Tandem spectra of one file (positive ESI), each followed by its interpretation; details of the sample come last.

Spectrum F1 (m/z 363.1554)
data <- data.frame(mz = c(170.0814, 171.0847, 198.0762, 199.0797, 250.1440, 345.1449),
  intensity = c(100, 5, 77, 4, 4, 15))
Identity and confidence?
Likely formula C18H22N2O6 ([M+H]+, ion C18H23N2O6+). Class: Carboxylic acids and derivatives. Estimated probability 0.99. RT 3.3 min.
Peak formulas, by exact mass: 345.1449: C18H21N2O5+ loss of H2O; 198.0762: C9H12NO4+ loss of C9H11NO2; 170.0814: C8H12NO3+ loss of C10H11NO3
Structure candidates for C18H22N2O6 [M+H]+, most likely first: O=C(O)CCC(=O)N1CCCC1C(=O)NC(Cc1ccccc1)C(=O)O (in silico) (0.19); something else (0.81)

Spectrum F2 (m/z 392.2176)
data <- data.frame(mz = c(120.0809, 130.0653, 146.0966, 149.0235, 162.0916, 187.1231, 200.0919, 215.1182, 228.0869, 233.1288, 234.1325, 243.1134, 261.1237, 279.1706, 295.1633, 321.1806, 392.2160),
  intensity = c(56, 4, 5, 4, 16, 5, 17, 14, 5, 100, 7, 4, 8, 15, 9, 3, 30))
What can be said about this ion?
Likely formula C20H29N3O5 ([M+H]+, ion C20H30N3O5+). Estimated probability 0.98. RT 3.3 min.
Peak formulas, by exact mass: 392.2160: C20H30N3O5+ precursor; 279.1706: C15H23N2O3+ loss of C5H7NO2; 261.1237: C14H17N2O3+ loss of C6H13NO2; 233.1288: C13H17N2O2+ loss of C7H13NO3; 228.0869: C10H14NO5+ loss of C10H16N2; 215.1182: C13H15N2O+ loss of C7H15NO4; 200.0919: C9H14NO4+ loss of C11H16N2O; 187.1231: C12H15N2+; 162.0916: C10H12NO+; 146.0966: C10H12N+; 130.0653: C9H8N+

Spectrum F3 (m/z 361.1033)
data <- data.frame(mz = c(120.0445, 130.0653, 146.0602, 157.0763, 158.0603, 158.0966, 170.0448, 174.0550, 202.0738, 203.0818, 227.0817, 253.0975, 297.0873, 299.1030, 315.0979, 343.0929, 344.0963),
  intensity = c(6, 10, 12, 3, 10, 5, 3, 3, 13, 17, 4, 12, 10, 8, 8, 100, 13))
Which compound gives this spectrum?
Likely formula C17H16N2O7 ([M+H]+, ion C17H17N2O7+). Estimated probability 0.71. RT 3.5 min.
Peak formulas, by exact mass: 343.0929: C17H15N2O6+ loss of H2O; 315.0979: C16H15N2O5+ loss of CH2O2; 299.1030: C16H15N2O4+ loss of CH2O3; 297.0873: C16H13N2O4+ loss of CH2O2 + H2O; 253.0975: C15H13N2O2+ loss of C2H4O5; 227.0817: C13H11N2O2+ loss of C4H6O5; 203.0818: C11H11N2O2+ loss of C6H6O5; 202.0738: C11H10N2O2+•; 158.0966: C11H12N+; 158.0603: C10H8NO+; 146.0602: C9H8NO+; 130.0653: C9H8N+; 120.0445: C7H6NO+

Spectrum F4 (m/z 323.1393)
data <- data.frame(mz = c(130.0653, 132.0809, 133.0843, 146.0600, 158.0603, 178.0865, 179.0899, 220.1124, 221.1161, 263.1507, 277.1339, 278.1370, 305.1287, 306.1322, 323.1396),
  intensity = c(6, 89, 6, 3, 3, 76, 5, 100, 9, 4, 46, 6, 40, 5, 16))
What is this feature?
Likely formula C19H18N2O3 ([M+H]+, ion C19H19N2O3+). Estimated probability 0.90. RT 3.6 min.
Peak formulas, by exact mass: 323.1396: C19H19N2O3+ precursor; 305.1287: C19H17N2O2+ loss of H2O; 277.1339: C18H17N2O+ loss of CH2O2; 220.1124: C16H14N+ loss of C3H5NO3; 178.0865: C10H12NO2+ loss of C9H7NO; 132.0809: C9H10N+ loss of C10H9NO3; 130.0653: C9H8N+ loss of C10H11NO3
Structure candidates for C19H18N2O3 [M+H]+, most likely first: O=C(CNC(Cc1ccccc1)C(=O)O)c1c[nH]c2ccccc12 (in silico) (0.19); something else (0.81)

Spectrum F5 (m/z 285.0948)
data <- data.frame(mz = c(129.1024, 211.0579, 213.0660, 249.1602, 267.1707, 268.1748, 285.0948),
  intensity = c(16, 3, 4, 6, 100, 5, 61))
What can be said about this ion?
No annotation. RT 3.6 min.

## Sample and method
Species: Bacillus sp. OV752
MS platform: Q Exactive
Sample metadata: method: C18 reverse phase, positive mode, Q Exactive; medium: R2A; extract: methanol-water (1:1); material: culture supernatant; strain: Bacillus sp. OV752
Project: Populus trees 153 microbial isolates
